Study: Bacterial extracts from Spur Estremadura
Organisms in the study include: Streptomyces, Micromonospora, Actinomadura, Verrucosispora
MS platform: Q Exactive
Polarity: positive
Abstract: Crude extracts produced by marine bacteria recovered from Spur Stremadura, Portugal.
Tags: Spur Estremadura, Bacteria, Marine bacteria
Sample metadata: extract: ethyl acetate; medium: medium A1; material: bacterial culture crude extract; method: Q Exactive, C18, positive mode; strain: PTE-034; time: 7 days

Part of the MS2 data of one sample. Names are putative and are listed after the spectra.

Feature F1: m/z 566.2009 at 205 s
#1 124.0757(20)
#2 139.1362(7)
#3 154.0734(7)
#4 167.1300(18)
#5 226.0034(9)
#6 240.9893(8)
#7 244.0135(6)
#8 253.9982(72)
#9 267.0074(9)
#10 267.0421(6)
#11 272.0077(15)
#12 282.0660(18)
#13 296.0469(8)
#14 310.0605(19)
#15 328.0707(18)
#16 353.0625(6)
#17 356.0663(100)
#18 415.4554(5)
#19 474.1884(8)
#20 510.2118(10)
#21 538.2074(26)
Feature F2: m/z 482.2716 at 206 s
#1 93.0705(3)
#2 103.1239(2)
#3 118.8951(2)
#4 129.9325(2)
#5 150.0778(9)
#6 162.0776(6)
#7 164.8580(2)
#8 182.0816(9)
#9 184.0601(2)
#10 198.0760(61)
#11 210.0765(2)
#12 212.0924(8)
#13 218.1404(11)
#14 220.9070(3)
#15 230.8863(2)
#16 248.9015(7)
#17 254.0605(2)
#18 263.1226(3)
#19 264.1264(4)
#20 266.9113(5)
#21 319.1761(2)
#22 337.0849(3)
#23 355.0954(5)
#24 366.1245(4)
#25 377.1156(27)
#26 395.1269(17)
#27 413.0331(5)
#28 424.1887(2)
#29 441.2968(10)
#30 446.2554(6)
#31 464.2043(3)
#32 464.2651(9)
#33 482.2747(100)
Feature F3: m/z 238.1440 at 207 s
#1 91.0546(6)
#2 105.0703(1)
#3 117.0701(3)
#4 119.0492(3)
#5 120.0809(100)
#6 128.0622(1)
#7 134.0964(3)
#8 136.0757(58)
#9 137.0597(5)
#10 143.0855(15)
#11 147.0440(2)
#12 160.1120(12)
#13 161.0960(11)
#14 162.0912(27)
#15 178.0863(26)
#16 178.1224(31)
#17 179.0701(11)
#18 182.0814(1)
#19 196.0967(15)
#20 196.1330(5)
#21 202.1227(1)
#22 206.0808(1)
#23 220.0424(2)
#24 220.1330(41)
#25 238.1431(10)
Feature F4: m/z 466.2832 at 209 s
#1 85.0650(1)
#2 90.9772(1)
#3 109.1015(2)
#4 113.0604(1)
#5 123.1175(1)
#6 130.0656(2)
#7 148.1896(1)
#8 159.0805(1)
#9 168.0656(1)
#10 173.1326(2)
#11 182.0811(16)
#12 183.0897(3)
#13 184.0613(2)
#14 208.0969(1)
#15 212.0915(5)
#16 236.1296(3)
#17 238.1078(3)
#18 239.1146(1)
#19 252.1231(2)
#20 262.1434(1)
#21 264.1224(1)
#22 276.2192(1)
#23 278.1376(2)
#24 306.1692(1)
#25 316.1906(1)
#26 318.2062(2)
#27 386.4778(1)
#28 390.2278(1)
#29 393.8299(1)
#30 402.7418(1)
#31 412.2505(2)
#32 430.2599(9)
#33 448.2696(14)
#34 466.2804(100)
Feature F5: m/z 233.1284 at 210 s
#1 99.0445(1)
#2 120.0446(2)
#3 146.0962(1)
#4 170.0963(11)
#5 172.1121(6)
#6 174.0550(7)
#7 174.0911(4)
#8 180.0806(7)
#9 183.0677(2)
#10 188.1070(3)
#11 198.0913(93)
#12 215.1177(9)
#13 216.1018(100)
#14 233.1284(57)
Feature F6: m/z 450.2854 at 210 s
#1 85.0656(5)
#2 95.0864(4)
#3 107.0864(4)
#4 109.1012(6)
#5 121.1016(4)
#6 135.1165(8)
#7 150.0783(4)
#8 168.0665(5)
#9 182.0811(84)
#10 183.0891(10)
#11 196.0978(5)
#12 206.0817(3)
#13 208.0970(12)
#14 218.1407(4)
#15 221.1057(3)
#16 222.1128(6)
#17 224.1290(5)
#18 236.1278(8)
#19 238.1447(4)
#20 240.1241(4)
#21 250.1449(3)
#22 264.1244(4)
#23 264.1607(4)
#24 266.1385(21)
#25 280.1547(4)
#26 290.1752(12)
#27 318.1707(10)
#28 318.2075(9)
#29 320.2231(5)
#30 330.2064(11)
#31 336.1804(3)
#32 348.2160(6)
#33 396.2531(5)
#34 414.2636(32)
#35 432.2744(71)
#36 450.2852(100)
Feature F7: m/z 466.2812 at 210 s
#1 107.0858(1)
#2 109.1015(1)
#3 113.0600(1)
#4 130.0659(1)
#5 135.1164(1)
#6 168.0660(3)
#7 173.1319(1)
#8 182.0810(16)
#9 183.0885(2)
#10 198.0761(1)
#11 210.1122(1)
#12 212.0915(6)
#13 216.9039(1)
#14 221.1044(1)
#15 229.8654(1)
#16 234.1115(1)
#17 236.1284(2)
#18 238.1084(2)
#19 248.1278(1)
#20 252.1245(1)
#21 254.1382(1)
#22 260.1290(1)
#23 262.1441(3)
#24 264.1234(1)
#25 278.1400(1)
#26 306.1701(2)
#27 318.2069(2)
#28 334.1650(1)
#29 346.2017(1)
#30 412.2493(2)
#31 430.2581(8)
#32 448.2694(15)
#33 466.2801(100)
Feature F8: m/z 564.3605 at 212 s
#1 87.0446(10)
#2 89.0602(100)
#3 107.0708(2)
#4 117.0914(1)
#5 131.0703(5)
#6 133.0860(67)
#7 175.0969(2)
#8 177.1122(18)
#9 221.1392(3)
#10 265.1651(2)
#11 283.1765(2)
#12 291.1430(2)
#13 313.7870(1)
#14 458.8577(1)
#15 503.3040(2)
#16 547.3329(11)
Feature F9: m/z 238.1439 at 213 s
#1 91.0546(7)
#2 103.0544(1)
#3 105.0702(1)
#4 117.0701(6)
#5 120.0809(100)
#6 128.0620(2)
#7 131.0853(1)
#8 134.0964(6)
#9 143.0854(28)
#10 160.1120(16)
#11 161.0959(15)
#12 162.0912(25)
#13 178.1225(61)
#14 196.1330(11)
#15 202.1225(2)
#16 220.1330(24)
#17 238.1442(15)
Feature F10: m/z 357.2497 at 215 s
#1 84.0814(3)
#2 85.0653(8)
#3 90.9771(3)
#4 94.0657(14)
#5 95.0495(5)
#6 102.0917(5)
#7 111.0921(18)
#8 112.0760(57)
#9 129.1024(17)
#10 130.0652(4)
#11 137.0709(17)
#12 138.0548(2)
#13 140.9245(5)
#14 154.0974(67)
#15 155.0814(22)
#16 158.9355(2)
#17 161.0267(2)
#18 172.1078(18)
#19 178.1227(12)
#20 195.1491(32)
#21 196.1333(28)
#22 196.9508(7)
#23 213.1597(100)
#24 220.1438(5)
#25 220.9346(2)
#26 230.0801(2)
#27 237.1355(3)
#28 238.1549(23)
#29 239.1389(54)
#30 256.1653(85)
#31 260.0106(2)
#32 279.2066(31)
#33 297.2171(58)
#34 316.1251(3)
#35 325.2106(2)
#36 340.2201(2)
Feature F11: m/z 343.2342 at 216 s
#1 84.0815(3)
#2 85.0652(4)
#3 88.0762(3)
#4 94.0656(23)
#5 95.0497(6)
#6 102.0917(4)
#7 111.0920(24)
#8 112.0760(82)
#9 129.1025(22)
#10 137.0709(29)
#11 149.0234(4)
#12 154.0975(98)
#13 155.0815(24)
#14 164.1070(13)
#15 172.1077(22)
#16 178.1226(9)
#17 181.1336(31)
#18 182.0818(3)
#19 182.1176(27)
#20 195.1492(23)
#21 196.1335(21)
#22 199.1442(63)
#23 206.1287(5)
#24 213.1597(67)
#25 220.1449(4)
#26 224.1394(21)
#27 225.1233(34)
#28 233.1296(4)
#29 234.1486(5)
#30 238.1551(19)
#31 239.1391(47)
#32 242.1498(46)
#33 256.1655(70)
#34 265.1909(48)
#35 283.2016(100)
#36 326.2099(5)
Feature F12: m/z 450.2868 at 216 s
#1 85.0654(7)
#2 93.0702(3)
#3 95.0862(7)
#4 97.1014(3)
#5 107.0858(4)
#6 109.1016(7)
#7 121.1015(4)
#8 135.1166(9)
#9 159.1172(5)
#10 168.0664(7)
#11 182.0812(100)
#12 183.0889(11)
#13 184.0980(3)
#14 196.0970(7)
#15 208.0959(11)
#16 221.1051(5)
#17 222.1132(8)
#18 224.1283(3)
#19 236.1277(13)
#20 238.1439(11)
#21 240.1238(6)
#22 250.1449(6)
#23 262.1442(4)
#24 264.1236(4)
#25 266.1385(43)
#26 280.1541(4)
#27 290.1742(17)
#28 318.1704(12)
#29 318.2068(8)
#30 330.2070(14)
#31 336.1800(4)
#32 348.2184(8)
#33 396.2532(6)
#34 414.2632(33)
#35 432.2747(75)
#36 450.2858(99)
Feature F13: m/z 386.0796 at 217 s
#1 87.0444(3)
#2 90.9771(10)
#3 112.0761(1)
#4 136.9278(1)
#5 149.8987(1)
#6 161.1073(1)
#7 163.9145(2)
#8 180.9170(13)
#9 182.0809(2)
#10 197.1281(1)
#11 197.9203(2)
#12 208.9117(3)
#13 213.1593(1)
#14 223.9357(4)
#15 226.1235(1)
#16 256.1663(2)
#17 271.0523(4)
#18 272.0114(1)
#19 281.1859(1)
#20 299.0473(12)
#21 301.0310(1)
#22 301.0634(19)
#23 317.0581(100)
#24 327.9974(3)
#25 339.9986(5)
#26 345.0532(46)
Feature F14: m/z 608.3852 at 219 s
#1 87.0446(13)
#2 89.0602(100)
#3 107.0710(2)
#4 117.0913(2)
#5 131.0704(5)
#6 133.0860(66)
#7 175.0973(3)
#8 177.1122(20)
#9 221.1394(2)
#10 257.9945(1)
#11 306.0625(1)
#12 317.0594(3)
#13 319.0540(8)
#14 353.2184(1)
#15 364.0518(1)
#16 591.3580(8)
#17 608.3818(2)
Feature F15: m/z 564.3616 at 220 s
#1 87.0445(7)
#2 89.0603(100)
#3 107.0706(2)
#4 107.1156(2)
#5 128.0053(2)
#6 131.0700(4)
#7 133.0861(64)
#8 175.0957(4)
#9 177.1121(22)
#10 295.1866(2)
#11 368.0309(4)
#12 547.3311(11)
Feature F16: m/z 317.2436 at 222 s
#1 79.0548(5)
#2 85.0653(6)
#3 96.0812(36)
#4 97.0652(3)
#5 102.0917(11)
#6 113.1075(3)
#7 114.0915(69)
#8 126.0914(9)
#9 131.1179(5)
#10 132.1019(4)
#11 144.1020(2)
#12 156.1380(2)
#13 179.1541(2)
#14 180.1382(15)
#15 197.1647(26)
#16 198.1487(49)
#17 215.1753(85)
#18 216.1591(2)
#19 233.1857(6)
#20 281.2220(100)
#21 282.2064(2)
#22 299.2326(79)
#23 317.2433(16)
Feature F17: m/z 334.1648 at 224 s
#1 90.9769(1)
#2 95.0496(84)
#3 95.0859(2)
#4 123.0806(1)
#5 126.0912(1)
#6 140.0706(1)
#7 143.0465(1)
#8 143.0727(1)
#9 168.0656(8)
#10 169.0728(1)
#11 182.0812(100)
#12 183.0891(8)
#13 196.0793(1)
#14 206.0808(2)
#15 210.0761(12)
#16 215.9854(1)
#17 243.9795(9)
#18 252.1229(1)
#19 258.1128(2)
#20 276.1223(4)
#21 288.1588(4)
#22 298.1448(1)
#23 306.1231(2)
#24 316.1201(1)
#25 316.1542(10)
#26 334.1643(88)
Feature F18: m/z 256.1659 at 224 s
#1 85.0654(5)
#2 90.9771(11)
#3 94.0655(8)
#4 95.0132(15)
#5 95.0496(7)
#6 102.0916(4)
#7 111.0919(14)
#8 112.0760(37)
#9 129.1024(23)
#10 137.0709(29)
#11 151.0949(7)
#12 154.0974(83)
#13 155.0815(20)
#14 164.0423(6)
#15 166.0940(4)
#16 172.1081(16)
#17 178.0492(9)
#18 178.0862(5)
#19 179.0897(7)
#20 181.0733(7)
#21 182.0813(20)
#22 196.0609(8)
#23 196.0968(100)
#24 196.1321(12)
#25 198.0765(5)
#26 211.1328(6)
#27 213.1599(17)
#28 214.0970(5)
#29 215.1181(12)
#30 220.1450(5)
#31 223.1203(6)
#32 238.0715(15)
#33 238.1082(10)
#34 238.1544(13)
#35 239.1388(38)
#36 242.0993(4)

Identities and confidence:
F1 (566.2009): Unassigned.
F2 (482.2716): Not annotated.
F3 (238.1440): The ion is C13H20NO3+.
Annotated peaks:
  m/z 91.0546 C7H7+
  m/z 120.0809 C8H10N+
  m/z 136.0757 C8H10NO+
  m/z 137.0597 C8H9O2+
  m/z 143.0855 C11H11+
  m/z 160.1120 C11H14N+
  m/z 161.0960 C11H13O+
  m/z 162.0912 C10H12NO+
  m/z 178.0863 C10H12NO2+
  m/z 178.1224 C11H16NO+
  m/z 179.0701 C10H11O3+
  m/z 196.0967 C10H14NO3+
  m/z 196.1330 C11H18NO2+
  m/z 220.1330 C13H18NO2+
  m/z 238.1431 precursor
F4 (466.2832): Likely formula C25H39NO7 ([M+H]+, ion C25H40NO7+). Confidence 0.96.
Annotated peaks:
  m/z 85.0650 C5H9O+
  m/z 109.1015 C8H13+
  m/z 113.0604 C6H9O2+
  m/z 123.1175 C9H15+
  m/z 130.0656 C9H8N+
  m/z 159.0805 C11H11O+
  m/z 168.0656 C8H10NO3+
  m/z 173.1326 C13H17+
  m/z 182.0811 C9H12NO3+
  m/z 183.0897 C9H13NO3+•
  m/z 184.0613 C8H10NO4+
  m/z 208.0969 C11H14NO3+
  m/z 212.0915 C10H14NO4+
  m/z 236.1296 C13H18NO3+
  m/z 238.1078 C12H16NO4+
  m/z 252.1231 C13H18NO4+
  m/z 262.1434 C15H20NO3+
  m/z 264.1224 C14H18NO4+
  m/z 278.1376 C15H20NO4+
  m/z 306.1692 C17H24NO4+
  m/z 316.1906 C19H26NO3+
  m/z 318.2062 C19H28NO3+
  m/z 390.2278 C22H32NO5+
  m/z 412.2505 C25H34NO4+
  m/z 430.2599 C25H36NO5+
  m/z 448.2696 C25H38NO6+
  m/z 466.2804 precursor
F5 (233.1284): Likely formula C13H16N2O2 ([M+H]+, ion C13H17N2O2+). Confidence 0.75.
Annotated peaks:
  m/z 170.0963 C12H12N+
  m/z 172.1121 C12H14N+
  m/z 174.0550 C10H8NO2+
  m/z 180.0806 C13H10N+
  m/z 198.0913 C13H12NO+
  m/z 215.1177 C13H15N2O+
  m/z 216.1018 C13H14NO2+
  m/z 233.1284 precursor
F6 (450.2854): The ion is C25H40NO6+. Class: Prenol lipids.
Annotated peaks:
  m/z 85.0656 C5H9O+
  m/z 95.0864 C7H11+
  m/z 107.0864 C8H11+
  m/z 109.1012 C8H13+
  m/z 121.1016 C9H13+
  m/z 135.1165 C10H15+
  m/z 168.0665 C8H10NO3+
  m/z 182.0811 C9H12NO3+
  m/z 183.0891 C9H13NO3+•
  m/z 196.0978 C10H14NO3+
  m/z 208.0970 C11H14NO3+
  m/z 222.1128 C12H16NO3+
  m/z 224.1290 C12H18NO3+
  m/z 236.1278 C13H18NO3+
  m/z 238.1447 C13H20NO3+
  m/z 240.1241 C12H18NO4+
  m/z 264.1244 C14H18NO4+
  m/z 264.1607 C15H22NO3+
  m/z 266.1385 C14H20NO4+
  m/z 280.1547 C15H22NO4+
  m/z 290.1752 C17H24NO3+
  m/z 318.1707 C18H24NO4+
  m/z 318.2075 C19H28NO3+
  m/z 320.2231 C19H30NO3+
  m/z 330.2064 C20H28NO3+
  m/z 348.2160 C20H30NO4+
  m/z 396.2531 C25H34NO3+
  m/z 414.2636 C25H36NO4+
  m/z 432.2744 C25H38NO5+
  m/z 450.2852 precursor
F7 (466.2812): Likely formula C25H39NO7 ([M+H]+, ion C25H40NO7+).
Annotated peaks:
  m/z 107.0858 C8H11+
  m/z 109.1015 C8H13+
  m/z 113.0600 C6H9O2+
  m/z 130.0659 C9H8N+
  m/z 135.1164 C10H15+
  m/z 168.0660 C8H10NO3+
  m/z 173.1319 C13H17+
  m/z 182.0810 C9H12NO3+
  m/z 183.0885 C9H13NO3+•
  m/z 198.0761 C9H12NO4+
  m/z 210.1122 C11H16NO3+
  m/z 212.0915 C10H14NO4+
  m/z 234.1115 C13H16NO3+
  m/z 236.1284 C13H18NO3+
  m/z 238.1084 C12H16NO4+
  m/z 248.1278 C14H18NO3+
  m/z 252.1245 C13H18NO4+
  m/z 254.1382 C13H20NO4+
  m/z 260.1290 C15H18NO3+
  m/z 262.1441 C15H20NO3+
  m/z 264.1234 C14H18NO4+
  m/z 278.1400 C15H20NO4+
  m/z 306.1701 C17H24NO4+
  m/z 318.2069 C19H28NO3+
  m/z 334.1650 C18H24NO5+
  m/z 346.2017 C20H28NO4+
  m/z 412.2493 C25H34NO4+
  m/z 430.2581 C25H36NO5+
  m/z 448.2694 C25H38NO6+
  m/z 466.2801 precursor
F8 (564.3605): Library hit: dodecaethylene glycol; C24H50O13; [M+NH4]+; OCCOCCOCCOCCOCCOCCOCCOCCOCCOCCOCCOCCO.
Annotated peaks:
  m/z 87.0446 C4H7O2+
  m/z 89.0602 C4H9O2+
  m/z 117.0914 C6H13O2+
  m/z 131.0703 C6H11O3+
  m/z 133.0860 C6H13O3+
  m/z 175.0969 C8H15O4+
  m/z 177.1122 C8H17O4+
  m/z 221.1392 C10H21O5+
  m/z 265.1651 C12H25O6+
  m/z 503.3040 C22H47O12+
  m/z 547.3329 C24H51O13+
F9 (238.1439): The ion is C13H20NO3+. Class: Benzene and substituted derivatives. Confidence 1.00.
Annotated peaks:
  m/z 91.0546 C7H7+
  m/z 117.0701 C9H9+
  m/z 120.0809 C8H10N+
  m/z 134.0964 C9H12N+
  m/z 143.0854 C11H11+
  m/z 160.1120 C11H14N+
  m/z 161.0959 C11H13O+
  m/z 162.0912 C10H12NO+
  m/z 178.1225 C11H16NO+
  m/z 196.1330 C11H18NO2+
  m/z 220.1330 C13H18NO2+
  m/z 238.1442 precursor
F10 (357.2497): Likely formula C17H32N4O4 ([M+H]+, ion C17H33N4O4+). Confidence 0.76.
Annotated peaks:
  m/z 85.0653 C5H9O+
  m/z 94.0657 C6H8N+
  m/z 95.0495 C6H7O+
  m/z 102.0917 C5H12NO+
  m/z 111.0921 C6H11N2+
  m/z 112.0760 C6H10NO+
  m/z 129.1024 C6H13N2O+
  m/z 130.0652 C9H8N+
  m/z 137.0709 C7H9N2O+
  m/z 154.0974 C7H12N3O+
  m/z 155.0814 C7H11N2O2+
  m/z 172.1078 C7H14N3O2+
  m/z 178.1227 C11H16NO+
  m/z 195.1491 C11H19N2O+
  m/z 196.1333 C11H18NO2+
  m/z 213.1597 C11H21N2O2+
  m/z 238.1549 C12H20N3O2+
  m/z 239.1389 C12H19N2O3+
  m/z 256.1653 C12H22N3O3+
  m/z 279.2066 C16H27N2O2+
  m/z 297.2171 C16H29N2O3+
F11 (343.2342): Likely formula C16H30N4O4 ([M+H]+, ion C16H31N4O4+).
Annotated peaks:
  m/z 94.0656 C6H8N+
  m/z 95.0497 C6H7O+
  m/z 102.0917 C5H12NO+
  m/z 111.0920 C6H11N2+
  m/z 112.0760 C6H10NO+
  m/z 129.1025 C6H13N2O+
  m/z 137.0709 C7H9N2O+
  m/z 149.0234 C8H5O3+
  m/z 154.0975 C7H12N3O+
  m/z 155.0815 C7H11N2O2+
  m/z 164.1070 C10H14NO+
  m/z 172.1077 C7H14N3O2+
  m/z 178.1226 C11H16NO+
  m/z 181.1336 C10H17N2O+
  m/z 182.1176 C10H16NO2+
  m/z 195.1492 C11H19N2O+
  m/z 196.1335 C11H18NO2+
  m/z 199.1442 C10H19N2O2+
  m/z 213.1597 C11H21N2O2+
  m/z 224.1394 C11H18N3O2+
  m/z 225.1233 C11H17N2O3+
  m/z 234.1486 C14H20NO2+
  m/z 238.1551 C12H20N3O2+
  m/z 239.1391 C12H19N2O3+
  m/z 242.1498 C11H20N3O3+
  m/z 256.1655 C12H22N3O3+
  m/z 265.1909 C15H25N2O2+
  m/z 283.2016 C15H27N2O3+
  m/z 326.2099 C16H28N3O4+
F12 (450.2868): The ion is C25H40NO6+.
Annotated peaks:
  m/z 85.0654 C5H9O+
  m/z 95.0862 C7H11+
  m/z 109.1016 C8H13+
  m/z 135.1166 C10H15+
  m/z 159.1172 C12H15+
  m/z 168.0664 C8H10NO3+
  m/z 182.0812 C9H12NO3+
  m/z 183.0889 C9H13NO3+•
  m/z 196.0970 C10H14NO3+
  m/z 208.0959 C11H14NO3+
  m/z 222.1132 C12H16NO3+
  m/z 236.1277 C13H18NO3+
  m/z 238.1439 C13H20NO3+
  m/z 240.1238 C12H18NO4+
  m/z 250.1449 C14H20NO3+
  m/z 266.1385 C14H20NO4+
  m/z 290.1742 C17H24NO3+
  m/z 318.1704 C18H24NO4+
  m/z 318.2068 C19H28NO3+
  m/z 330.2070 C20H28NO3+
  m/z 348.2184 C20H30NO4+
  m/z 396.2532 C25H34NO3+
  m/z 414.2632 C25H36NO4+
  m/z 432.2747 C25H38NO5+
  m/z 450.2858 precursor
F13 (386.0796): Not annotated.
F14 (608.3852): Tentative: HO-PEG13-OH (C26H54O14, [M+NH4]+), OCCOCCOCCOCCOCCOCCOCCOCCOCCOCCOCCOCCOCCO, or a close isomer.
Annotated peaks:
  m/z 87.0446 C4H7O2+
  m/z 89.0602 C4H9O2+
  m/z 117.0913 C6H13O2+
  m/z 133.0860 C6H13O3+
  m/z 177.1122 C8H17O4+
  m/z 221.1394 C10H21O5+
  m/z 608.3818 precursor
F15 (564.3616): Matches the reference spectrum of dodecaethylene glycol. Formula C24H50O13, ion [M+NH4]+, structure OCCOCCOCCOCCOCCOCCOCCOCCOCCOCCOCCOCCO.
Annotated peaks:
  m/z 87.0445 C4H7O2+
  m/z 89.0603 C4H9O2+
  m/z 131.0700 C6H11O3+
  m/z 133.0861 C6H13O3+
  m/z 175.0957 C8H15O4+
  m/z 177.1121 C8H17O4+
  m/z 547.3311 C24H51O13+
F16 (317.2436): The ion is C16H33N2O4+.
Annotated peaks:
  m/z 79.0548 C6H7+
  m/z 85.0653 C5H9O+
  m/z 96.0812 C6H10N+
  m/z 102.0917 C5H12NO+
  m/z 114.0915 C6H12NO+
  m/z 126.0914 C7H12NO+
  m/z 131.1179 C6H15N2O+
  m/z 197.1647 C11H21N2O+
  m/z 198.1487 C11H20NO2+
  m/z 215.1753 C11H23N2O2+
  m/z 233.1857 C11H25N2O3+
  m/z 281.2220 C16H29N2O2+
  m/z 299.2326 C16H31N2O3+
  m/z 317.2433 precursor
F17 (334.1648): Likely formula C18H23NO5 ([M+H]+, ion C18H24NO5+).
Annotated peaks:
  m/z 95.0496 C6H7O+
  m/z 168.0656 C8H10NO3+
  m/z 182.0812 C9H12NO3+
  m/z 210.0761 C10H12NO4+
  m/z 276.1223 C15H18NO4+
  m/z 316.1542 C18H22NO4+
  m/z 334.1643 precursor
F18 (256.1659): Best ion formula, uncertain: C12H22N3O3+.
Annotated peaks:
  m/z 85.0654 C5H9O+
  m/z 94.0655 C6H8N+
  m/z 95.0132 C5H3O2+
  m/z 95.0496 C6H7O+
  m/z 102.0916 C5H12NO+
  m/z 111.0919 C6H11N2+
  m/z 112.0760 C6H10NO+
  m/z 129.1024 C6H13N2O+
  m/z 137.0709 C7H9N2O+
  m/z 154.0974 C7H12N3O+
  m/z 155.0815 C7H11N2O2+
  m/z 172.1081 C7H14N3O2+
  m/z 178.0862 C10H12NO2+
  m/z 182.0813 C9H12NO3+
  m/z 196.0968 C10H14NO3+
  m/z 213.1599 C11H21N2O2+
  m/z 220.1450 C12H18N3O+
  m/z 238.1544 C12H20N3O2+
  m/z 239.1388 C12H19N2O3+
